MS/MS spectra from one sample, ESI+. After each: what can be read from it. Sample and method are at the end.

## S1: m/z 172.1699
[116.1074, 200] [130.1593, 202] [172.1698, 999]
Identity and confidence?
C10H22NO+; most likely C10H21NO as [M+H]+. No structure assigned. Class: Carboxylic acids and derivatives. Estimated probability 0.98. RT 289 s.
Candidates for C10H21NO [M+H]+, with the chance of each: N,N-Dibutylacetamide, CCCCN(CCCC)C(C)=O (0.17); none of these (0.83)
Peaks: m/z 116.1074 C6H14NO+; m/z 130.1593 C8H20N+; m/z 172.1698 C10H22NO+ (precursor)

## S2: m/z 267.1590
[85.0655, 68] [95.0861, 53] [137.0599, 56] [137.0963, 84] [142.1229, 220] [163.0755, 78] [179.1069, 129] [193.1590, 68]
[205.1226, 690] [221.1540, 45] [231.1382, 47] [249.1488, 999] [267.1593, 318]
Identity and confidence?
The ion is C15H23O4+. Estimated probability 1.00. RT 299 s.
Peaks: m/z 85.0655 C5H9O+; m/z 95.0861 C7H11+; m/z 137.0599 C8H9O2+; m/z 137.0963 C9H13O+; m/z 163.0755 C10H11O2+; m/z 179.1069 C11H15O2+; m/z 193.1590 C13H21O+; m/z 205.1226 C13H17O2+; m/z 221.1540 C14H21O2+; m/z 231.1382 C15H19O2+; m/z 249.1488 C15H21O3+; m/z 267.1593 C15H23O4+ (precursor)

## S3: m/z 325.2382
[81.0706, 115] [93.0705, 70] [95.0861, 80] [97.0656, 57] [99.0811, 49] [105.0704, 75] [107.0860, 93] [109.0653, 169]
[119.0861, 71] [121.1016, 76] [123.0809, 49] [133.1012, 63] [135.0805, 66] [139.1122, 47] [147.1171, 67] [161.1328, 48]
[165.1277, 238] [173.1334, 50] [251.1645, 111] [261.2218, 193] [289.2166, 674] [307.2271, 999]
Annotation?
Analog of FA 18:2;O; mass difference +27.9949, +CO. (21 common, 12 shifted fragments) So [M+H]+ of C19H32O4. The scaffold is a hypothesis. RT 302 s.
Peaks: m/z 81.0706 C6H9+; m/z 93.0705 C7H9+; m/z 95.0861 C7H11+; m/z 99.0811 C6H11O+; m/z 105.0704 C8H9+; m/z 107.0860 C8H11+; m/z 109.0653 C7H9O+; m/z 119.0861 C9H11+; m/z 121.1016 C9H13+; m/z 123.0809 C8H11O+; m/z 133.1012 C10H13+; m/z 135.0805 C9H11O+; m/z 139.1122 C9H15O+; m/z 147.1171 C11H15+; m/z 161.1328 C12H17+; m/z 165.1277 C11H17O+; m/z 173.1334 C13H17+; m/z 251.1645 C15H23O3+; m/z 261.2218 C18H29O+; m/z 289.2166 C19H29O2+; m/z 307.2271 C19H31O3+

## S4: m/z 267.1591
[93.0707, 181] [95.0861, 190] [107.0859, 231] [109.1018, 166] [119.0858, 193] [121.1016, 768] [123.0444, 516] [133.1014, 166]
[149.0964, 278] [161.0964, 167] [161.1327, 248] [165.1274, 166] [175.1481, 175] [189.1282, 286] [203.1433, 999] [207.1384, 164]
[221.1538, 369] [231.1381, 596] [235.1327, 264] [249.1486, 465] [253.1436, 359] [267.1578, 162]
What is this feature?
The ion is C15H23O4+. Estimated probability 1.00. RT 292 s.
Peaks: m/z 93.0707 C7H9+; m/z 95.0861 C7H11+; m/z 107.0859 C8H11+; m/z 109.1018 C8H13+; m/z 119.0858 C9H11+; m/z 121.1016 C9H13+; m/z 123.0444 C7H7O2+; m/z 133.1014 C10H13+; m/z 149.0964 C10H13O+; m/z 161.0964 C11H13O+; m/z 161.1327 C12H17+; m/z 165.1274 C11H17O+; m/z 175.1481 C13H19+; m/z 189.1282 C13H17O+; m/z 203.1433 C14H19O+; m/z 207.1384 C13H19O2+; m/z 221.1538 C14H21O2+; m/z 231.1381 C15H19O2+; m/z 249.1486 C15H21O3+; m/z 253.1436 C14H21O4+; m/z 267.1578 C15H23O4+ (precursor)

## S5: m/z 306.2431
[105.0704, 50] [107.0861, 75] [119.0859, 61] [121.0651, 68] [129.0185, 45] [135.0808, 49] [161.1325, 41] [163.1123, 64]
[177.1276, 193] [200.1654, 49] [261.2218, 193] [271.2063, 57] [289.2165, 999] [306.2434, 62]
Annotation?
The ion is C19H32NO2+. Estimated probability 0.97. RT 290 s.
Peaks: m/z 105.0704 C8H9+; m/z 107.0861 C8H11+; m/z 119.0859 C9H11+; m/z 121.0651 C8H9O+; m/z 135.0808 C9H11O+; m/z 161.1325 C12H17+; m/z 163.1123 C11H15O+; m/z 177.1276 C12H17O+; m/z 200.1654 C11H22NO2+; m/z 261.2218 C18H29O+; m/z 271.2063 C19H27O+; m/z 289.2165 C19H29O2+; m/z 306.2434 C19H32NO2+ (precursor)

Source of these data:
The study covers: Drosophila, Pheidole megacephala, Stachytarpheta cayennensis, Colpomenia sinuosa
Mass spectrometer: Q Exactive
Preparation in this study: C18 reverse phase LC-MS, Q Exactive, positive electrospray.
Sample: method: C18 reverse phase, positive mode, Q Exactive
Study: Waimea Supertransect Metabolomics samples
